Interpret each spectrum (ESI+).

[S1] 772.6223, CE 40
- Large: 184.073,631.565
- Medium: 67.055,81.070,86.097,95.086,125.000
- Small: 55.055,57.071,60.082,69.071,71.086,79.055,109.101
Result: [M+H]+ of PC O-36:2, C44H86NO7P. Retention 13.1 min.
Fragment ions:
  m/z 55.055 C4H7+
  m/z 57.071 C4H9+
  m/z 60.082 C3H10N+
  m/z 67.055 C5H7+
  m/z 69.071 C5H9+
  m/z 71.086 C5H11+
  m/z 81.070 C6H9+
  m/z 86.097 C5H12N+
  m/z 95.086 C7H11+
  m/z 109.101 C8H13+
  m/z 125.000 C2H6O4P+
  m/z 184.073 C5H15NO4P+
  m/z 631.565 C41H75O4+

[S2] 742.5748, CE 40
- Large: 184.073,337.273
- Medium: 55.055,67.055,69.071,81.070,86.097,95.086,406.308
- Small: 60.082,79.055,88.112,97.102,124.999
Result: Composition C42H81NO7P+; not identified further. Retention 13.2 min.
Fragment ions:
  m/z 55.055 C4H7+
  m/z 60.082 C3H10N+
  m/z 67.055 C5H7+
  m/z 69.071 C5H9+
  m/z 79.055 C6H7+
  m/z 81.070 C6H9+
  m/z 86.097 C5H12N+
  m/z 88.112 C5H14N+
  m/z 95.086 C7H11+
  m/z 97.102 C7H13+
  m/z 124.999 C2H6O4P+
  m/z 184.073 C5H15NO4P+
  m/z 337.273 C21H37O3+
  m/z 406.308 C21H45NO4P+

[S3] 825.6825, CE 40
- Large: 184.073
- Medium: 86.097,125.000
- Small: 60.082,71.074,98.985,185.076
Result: Composition C48H94N2O6P+; not identified further. Retention 13.2 min.
Fragment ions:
  m/z 60.082 C3H10N+
  m/z 86.097 C5H12N+
  m/z 125.000 C2H6O4P+
  m/z 184.073 C5H15NO4P+

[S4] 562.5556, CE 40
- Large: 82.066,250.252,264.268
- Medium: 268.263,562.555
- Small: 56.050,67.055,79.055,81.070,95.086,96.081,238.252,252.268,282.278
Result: Composition C37H72NO2+; not identified further. Retention 13.2 min.
Fragment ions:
  m/z 56.050 C3H6N+
  m/z 67.055 C5H7+
  m/z 79.055 C6H7+
  m/z 81.070 C6H9+
  m/z 82.066 C5H8N+
  m/z 95.086 C7H11+
  m/z 96.081 C6H10N+
  m/z 238.252 C16H32N+
  m/z 250.252 C17H32N+
  m/z 252.268 C17H34N+
  m/z 264.268 C18H34N+
  m/z 268.263 C17H34NO+
  m/z 282.278 C18H36NO+
  m/z 562.555 C37H72NO2+ (precursor)

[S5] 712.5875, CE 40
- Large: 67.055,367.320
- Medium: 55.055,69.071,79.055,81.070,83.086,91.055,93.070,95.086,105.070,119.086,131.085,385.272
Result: Level 3: DG 20:1_22:6 | C45H74O5 | [M+NH4]+. Double-bond positions are not determined. Retention 13.3 min.
Fragment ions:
  m/z 55.055 C4H7+
  m/z 67.055 C5H7+
  m/z 69.071 C5H9+
  m/z 79.055 C6H7+
  m/z 81.070 C6H9+
  m/z 83.086 C6H11+
  m/z 91.055 C7H7+
  m/z 93.070 C7H9+
  m/z 95.086 C7H11+
  m/z 105.070 C8H9+
  m/z 119.086 C9H11+
  m/z 131.085 C10H11+
  m/z 367.320 C23H43O3+

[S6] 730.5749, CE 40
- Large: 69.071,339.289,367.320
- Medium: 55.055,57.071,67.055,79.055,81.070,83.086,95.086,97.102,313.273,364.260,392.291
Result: [M+H]+ of PE O-36:2, C41H80NO7P. Retention 13.3 min.
Fragment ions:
  m/z 55.055 C4H7+
  m/z 57.071 C4H9+
  m/z 67.055 C5H7+
  m/z 69.071 C5H9+
  m/z 79.055 C6H7+
  m/z 81.070 C6H9+
  m/z 83.086 C6H11+
  m/z 95.086 C7H11+
  m/z 97.102 C7H13+
  m/z 339.289 C21H39O3+
  m/z 364.260 C18H39NO4P+
  m/z 367.320 C23H43O3+
  m/z 392.291 C24H40O4+•

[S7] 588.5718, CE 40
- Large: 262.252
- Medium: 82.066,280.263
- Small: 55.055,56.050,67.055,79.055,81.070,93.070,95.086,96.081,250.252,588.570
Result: Composition C39H74NO2+; not identified further. Likely class: Fatty Acyls. Retention 13.3 min.
Fragment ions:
  m/z 67.055 C5H7+
  m/z 81.070 C6H9+
  m/z 82.066 C5H8N+
  m/z 250.252 C17H32N+
  m/z 262.252 C18H32N+
  m/z 280.263 C18H34NO+
  m/z 588.570 C39H74NO2+ (precursor)

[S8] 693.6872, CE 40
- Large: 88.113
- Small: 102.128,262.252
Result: C44H89N2O3+ fits the precursor and fragments; [M+H]+ of C44H88N2O3. Structure not assigned. Retention 13.3 min.
Fragment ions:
  m/z 88.113 C5H14N+
  m/z 262.252 C18H32N+

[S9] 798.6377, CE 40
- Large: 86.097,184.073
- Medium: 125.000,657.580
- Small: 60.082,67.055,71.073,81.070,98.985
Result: [M+H]+ of PC O-38:3, C46H88NO7P (rule-based lipid annotation). Retention 13.4 min.
Fragment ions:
  m/z 60.082 C3H10N+
  m/z 86.097 C5H12N+
  m/z 125.000 C2H6O4P+
  m/z 184.073 C5H15NO4P+
  m/z 657.580 C43H77O4+

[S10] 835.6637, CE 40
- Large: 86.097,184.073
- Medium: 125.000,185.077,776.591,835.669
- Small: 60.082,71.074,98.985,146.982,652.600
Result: Composition C47H93N2NaO6P+; not identified further. Likely class: Sphingolipids. Retention 13.4 min.
Fragment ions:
  m/z 60.082 C3H10N+
  m/z 86.097 C5H12N+
  m/z 146.982 C2H5NaO4P+
  m/z 776.591 C44H84NNaO6P+ (C3H9N lost)
  m/z 835.669 C47H93N2NaO6P+ (precursor)

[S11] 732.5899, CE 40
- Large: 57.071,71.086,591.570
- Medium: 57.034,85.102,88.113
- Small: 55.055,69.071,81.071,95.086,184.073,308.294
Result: Composition C41H83NO7P+; not identified further. Retention 13.5 min.
Fragment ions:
  m/z 55.055 C4H7+
  m/z 57.034 C3H5O+
  m/z 57.071 C4H9+
  m/z 69.071 C5H9+
  m/z 71.086 C5H11+
  m/z 85.102 C6H13+
  m/z 88.113 C5H14N+
  m/z 184.073 C5H15NO4P+
  m/z 308.294 C20H38NO+
  m/z 591.570 C39H75O3+

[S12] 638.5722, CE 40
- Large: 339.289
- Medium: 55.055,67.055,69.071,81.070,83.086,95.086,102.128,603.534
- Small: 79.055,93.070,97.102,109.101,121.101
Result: Composition C39H76NO5+; not identified further. Retention 13.5 min.
Fragment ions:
  m/z 55.055 C4H7+
  m/z 67.055 C5H7+
  m/z 69.071 C5H9+
  m/z 79.055 C6H7+
  m/z 81.070 C6H9+
  m/z 83.086 C6H11+
  m/z 93.070 C7H9+
  m/z 95.086 C7H11+
  m/z 97.102 C7H13+
  m/z 109.101 C8H13+
  m/z 121.101 C9H13+
  m/z 339.289 C21H39O3+
  m/z 603.534 C39H71O4+ (H2O + NH3 lost)

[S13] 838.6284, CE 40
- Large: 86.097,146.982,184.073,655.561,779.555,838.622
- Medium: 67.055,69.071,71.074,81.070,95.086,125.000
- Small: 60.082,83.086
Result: Composition C46H90NNaO8P+; not identified further. This ion alone may not settle the call. Retention 13.5 min.
Fragment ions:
  m/z 60.082 C3H10N+
  m/z 67.055 C5H7+
  m/z 69.071 C5H9+
  m/z 81.070 C6H9+
  m/z 83.086 C6H11+
  m/z 86.097 C5H12N+
  m/z 95.086 C7H11+
  m/z 146.982 C2H5NaO4P+
  m/z 779.555 C43H81NaO8P+ (C3H9N lost)
  m/z 838.622 C46H90NNaO8P+ (precursor)

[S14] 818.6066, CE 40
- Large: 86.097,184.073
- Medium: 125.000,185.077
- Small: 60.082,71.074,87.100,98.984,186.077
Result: Likely formula C48H84NO7P ([M+H]+, ion C48H85NO7P+). Likely class: Glycerophospholipids. Retention 13.6 min.
Fragment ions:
  m/z 60.082 C3H10N+
  m/z 86.097 C5H12N+
  m/z 98.984 H4O4P+
  m/z 125.000 C2H6O4P+
  m/z 184.073 C5H15NO4P+

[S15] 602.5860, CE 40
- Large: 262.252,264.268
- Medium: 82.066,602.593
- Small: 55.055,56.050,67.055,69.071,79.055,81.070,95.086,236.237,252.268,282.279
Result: Composition C40H76NO2+; not identified further. Retention 13.6 min.
Fragment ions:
  m/z 55.055 C4H7+
  m/z 56.050 C3H6N+
  m/z 67.055 C5H7+
  m/z 69.071 C5H9+
  m/z 79.055 C6H7+
  m/z 81.070 C6H9+
  m/z 82.066 C5H8N+
  m/z 95.086 C7H11+
  m/z 236.237 C16H30N+
  m/z 252.268 C17H34N+
  m/z 262.252 C18H32N+
  m/z 264.268 C18H34N+
  m/z 282.279 C18H36NO+
  m/z 602.593 C40H76NO2+ (precursor)

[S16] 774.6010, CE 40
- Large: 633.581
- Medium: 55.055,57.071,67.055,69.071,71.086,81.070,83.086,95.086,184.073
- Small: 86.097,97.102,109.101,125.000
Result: Composition C43H85NO8P+; not identified further. Retention 13.6 min.
Fragment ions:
  m/z 55.055 C4H7+
  m/z 57.071 C4H9+
  m/z 67.055 C5H7+
  m/z 69.071 C5H9+
  m/z 71.086 C5H11+
  m/z 81.070 C6H9+
  m/z 83.086 C6H11+
  m/z 86.097 C5H12N+
  m/z 95.086 C7H11+
  m/z 97.102 C7H13+
  m/z 109.101 C8H13+
  m/z 125.000 C2H6O4P+
  m/z 184.073 C5H15NO4P+
  m/z 633.581 C41H77O4+

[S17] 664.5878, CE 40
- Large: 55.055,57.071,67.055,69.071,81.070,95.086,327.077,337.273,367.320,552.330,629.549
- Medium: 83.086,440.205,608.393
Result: Head-group and chain ions give diacylglycerol: DG 18:2_20:1, C41H74O5, [M+NH4]+. Retention 13.6 min.
Fragment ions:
  m/z 55.055 C4H7+
  m/z 57.071 C4H9+
  m/z 67.055 C5H7+
  m/z 69.071 C5H9+
  m/z 81.070 C6H9+
  m/z 83.086 C6H11+
  m/z 95.086 C7H11+
  m/z 367.320 C23H43O3+
  m/z 629.549 C41H73O4+ (H2O + NH3 lost)

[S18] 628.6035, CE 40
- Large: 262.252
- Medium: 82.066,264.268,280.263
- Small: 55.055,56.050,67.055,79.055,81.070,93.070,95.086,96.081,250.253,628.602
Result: Composition C42H78NO2+; not identified further. Retention 13.6 min.
Fragment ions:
  m/z 55.055 C4H7+
  m/z 56.050 C3H6N+
  m/z 67.055 C5H7+
  m/z 79.055 C6H7+
  m/z 81.070 C6H9+
  m/z 82.066 C5H8N+
  m/z 95.086 C7H11+
  m/z 96.081 C6H10N+
  m/z 250.253 C17H32N+
  m/z 262.252 C18H32N+
  m/z 264.268 C18H34N+
  m/z 280.263 C18H34NO+
  m/z 628.602 C42H78NO2+ (precursor)

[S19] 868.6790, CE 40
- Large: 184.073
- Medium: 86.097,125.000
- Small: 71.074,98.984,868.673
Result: [M+H]+ of PC 42:3, C50H94NO8P (rule-based lipid annotation). Retention 13.7 min.
Fragment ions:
  m/z 86.097 C5H12N+
  m/z 125.000 C2H6O4P+
  m/z 184.073 C5H15NO4P+
  m/z 868.673 C50H95NO8P+ (precursor)

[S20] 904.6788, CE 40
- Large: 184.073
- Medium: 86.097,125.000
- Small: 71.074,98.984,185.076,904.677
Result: Composition C53H95NO8P+; not identified further. Likely class: Glycerophospholipids. Retention 13.7 min.
Fragment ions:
  m/z 86.097 C5H12N+
  m/z 98.984 H4O4P+
  m/z 125.000 C2H6O4P+
  m/z 184.073 C5H15NO4P+
  m/z 904.677 C53H95NO8P+ (precursor)

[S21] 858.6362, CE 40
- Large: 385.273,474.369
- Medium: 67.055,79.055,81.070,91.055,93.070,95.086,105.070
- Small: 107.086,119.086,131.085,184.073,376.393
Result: Composition C51H89NO7P+; not identified further. Likely class: Glycerophospholipids. Retention 13.8 min.
Fragment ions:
  m/z 67.055 C5H7+
  m/z 79.055 C6H7+
  m/z 81.070 C6H9+
  m/z 91.055 C7H7+
  m/z 93.070 C7H9+
  m/z 95.086 C7H11+
  m/z 105.070 C8H9+
  m/z 107.086 C8H11+
  m/z 119.086 C9H11+
  m/z 131.085 C10H11+
  m/z 184.073 C5H15NO4P+
  m/z 376.393 C26H50N+

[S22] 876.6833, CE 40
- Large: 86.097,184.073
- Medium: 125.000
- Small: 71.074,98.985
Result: Lipid: PC O-44:6 (C52H94NO7P, [M+H]+). Retention 13.8 min.
Fragment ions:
  m/z 86.097 C5H12N+
  m/z 125.000 C2H6O4P+
  m/z 184.073 C5H15NO4P+

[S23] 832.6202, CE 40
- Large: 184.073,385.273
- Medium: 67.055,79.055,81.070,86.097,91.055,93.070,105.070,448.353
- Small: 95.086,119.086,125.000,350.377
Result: Composition C49H87NO7P+; not identified further. Likely class: Glycerophospholipids. Retention 13.8 min.
Fragment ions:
  m/z 67.055 C5H7+
  m/z 79.055 C6H7+
  m/z 81.070 C6H9+
  m/z 86.097 C5H12N+
  m/z 91.055 C7H7+
  m/z 93.070 C7H9+
  m/z 95.086 C7H11+
  m/z 105.070 C8H9+
  m/z 119.086 C9H11+
  m/z 125.000 C2H6O4P+
  m/z 184.073 C5H15NO4P+
  m/z 448.353 C28H48O4+•

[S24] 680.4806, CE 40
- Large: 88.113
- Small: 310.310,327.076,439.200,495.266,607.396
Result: Composition C42H67NO4P+; not identified further. This ion alone may not settle the call. Retention 13.8 min.
Fragment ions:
  m/z 310.310 C20H40NO+

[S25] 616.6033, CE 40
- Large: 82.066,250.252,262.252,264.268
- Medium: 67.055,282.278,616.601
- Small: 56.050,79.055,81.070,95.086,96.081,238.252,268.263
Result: Composition C41H78NO2+; not identified further. Retention 13.9 min.
Fragment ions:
  m/z 56.050 C3H6N+
  m/z 67.055 C5H7+
  m/z 79.055 C6H7+
  m/z 81.070 C6H9+
  m/z 82.066 C5H8N+
  m/z 95.086 C7H11+
  m/z 96.081 C6H10N+
  m/z 238.252 C16H32N+
  m/z 250.252 C17H32N+
  m/z 262.252 C18H32N+
  m/z 264.268 C18H34N+
  m/z 282.278 C18H36NO+
  m/z 616.601 C41H78NO2+ (precursor)

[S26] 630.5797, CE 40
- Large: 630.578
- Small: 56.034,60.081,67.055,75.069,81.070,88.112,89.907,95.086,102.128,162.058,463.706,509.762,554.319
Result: [M+Na]+ of Cer 39:1;O2, C39H77NO3. This ion alone may not settle the call. Retention 13.9 min.
Fragment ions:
  m/z 60.081 C3H10N+
  m/z 67.055 C5H7+
  m/z 81.070 C6H9+
  m/z 88.112 C5H14N+
  m/z 95.086 C7H11+
  m/z 102.128 C6H16N+
  m/z 630.578 C39H77NNaO3+ (precursor)

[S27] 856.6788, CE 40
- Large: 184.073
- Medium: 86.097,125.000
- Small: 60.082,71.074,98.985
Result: Composition C49H95NO8P+; not identified further. Retention 14.0 min.
Fragment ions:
  m/z 60.082 C3H10N+
  m/z 86.097 C5H12N+
  m/z 98.985 H4O4P+
  m/z 125.000 C2H6O4P+
  m/z 184.073 C5H15NO4P+

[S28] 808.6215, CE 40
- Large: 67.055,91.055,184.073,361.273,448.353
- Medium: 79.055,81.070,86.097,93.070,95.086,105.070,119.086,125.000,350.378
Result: Composition C47H87NO7P+; not identified further. Retention 14.0 min.
Fragment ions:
  m/z 67.055 C5H7+
  m/z 79.055 C6H7+
  m/z 81.070 C6H9+
  m/z 86.097 C5H12N+
  m/z 91.055 C7H7+
  m/z 93.070 C7H9+
  m/z 95.086 C7H11+
  m/z 105.070 C8H9+
  m/z 119.086 C9H11+
  m/z 125.000 C2H6O4P+
  m/z 184.073 C5H15NO4P+
  m/z 350.378 C24H48N+
  m/z 361.273 C23H37O3+

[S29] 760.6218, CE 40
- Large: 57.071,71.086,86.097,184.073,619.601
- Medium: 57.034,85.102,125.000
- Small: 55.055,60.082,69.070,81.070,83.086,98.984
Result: Composition C43H87NO7P+; not identified further. Likely class: Glycerophospholipids. Retention 14.0 min.
Fragment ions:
  m/z 55.055 C4H7+
  m/z 57.034 C3H5O+
  m/z 57.071 C4H9+
  m/z 60.082 C3H10N+
  m/z 69.070 C5H9+
  m/z 71.086 C5H11+
  m/z 81.070 C6H9+
  m/z 83.086 C6H11+
  m/z 85.102 C6H13+
  m/z 86.097 C5H12N+
  m/z 98.984 H4O4P+
  m/z 125.000 C2H6O4P+
  m/z 184.073 C5H15NO4P+
  m/z 619.601 C41H79O3+

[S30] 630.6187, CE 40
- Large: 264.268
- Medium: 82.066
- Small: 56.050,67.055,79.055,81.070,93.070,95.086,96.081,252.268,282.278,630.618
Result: Composition C42H80NO2+; not identified further. Retention 14.1 min.
Fragment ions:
  m/z 56.050 C3H6N+
  m/z 67.055 C5H7+
  m/z 79.055 C6H7+
  m/z 81.070 C6H9+
  m/z 82.066 C5H8N+
  m/z 96.081 C6H10N+
  m/z 252.268 C17H34N+
  m/z 264.268 C18H34N+
  m/z 282.278 C18H36NO+
  m/z 630.618 C42H80NO2+ (precursor)

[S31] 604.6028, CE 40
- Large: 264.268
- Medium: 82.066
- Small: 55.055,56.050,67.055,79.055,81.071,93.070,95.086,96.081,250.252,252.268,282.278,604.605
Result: Composition C40H78NO2+; not identified further. Retention 14.1 min.
Fragment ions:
  m/z 67.055 C5H7+
  m/z 79.055 C6H7+
  m/z 81.071 C6H9+
  m/z 82.066 C5H8N+
  m/z 252.268 C17H34N+
  m/z 264.268 C18H34N+
  m/z 282.278 C18H36NO+
  m/z 604.605 C40H78NO2+ (precursor)

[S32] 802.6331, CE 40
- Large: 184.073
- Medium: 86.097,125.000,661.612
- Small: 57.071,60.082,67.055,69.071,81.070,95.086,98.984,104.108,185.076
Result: Composition C45H89NO8P+; not identified further. Retention 14.2 min.
Fragment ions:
  m/z 60.082 C3H10N+
  m/z 67.055 C5H7+
  m/z 81.070 C6H9+
  m/z 86.097 C5H12N+
  m/z 95.086 C7H11+
  m/z 125.000 C2H6O4P+
  m/z 184.073 C5H15NO4P+
  m/z 661.612 C43H81O4+

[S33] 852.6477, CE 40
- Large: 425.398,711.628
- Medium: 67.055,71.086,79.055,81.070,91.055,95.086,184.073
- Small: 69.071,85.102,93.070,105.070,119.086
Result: Composition C49H91NO8P+; not identified further. Retention 14.2 min.
Fragment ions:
  m/z 67.055 C5H7+
  m/z 69.071 C5H9+
  m/z 71.086 C5H11+
  m/z 79.055 C6H7+
  m/z 81.070 C6H9+
  m/z 85.102 C6H13+
  m/z 91.055 C7H7+
  m/z 93.070 C7H9+
  m/z 95.086 C7H11+
  m/z 105.070 C8H9+
  m/z 119.086 C9H11+
  m/z 184.073 C5H15NO4P+
  m/z 425.398 C27H53O3+
  m/z 711.628 C47H83O4+

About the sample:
Source: Mus musculus
Mass spectrometer: Thermo Q Exactive Plus Orbitrap
Time: 3 days post-surgery
Genotype: Fgf21 floxed control (wild type)
Treatment: sham surgery (control)
Material: heart
Method: positive ion mode, reversed phase C18
Sample metadata: timepoint: 3 Days
Study: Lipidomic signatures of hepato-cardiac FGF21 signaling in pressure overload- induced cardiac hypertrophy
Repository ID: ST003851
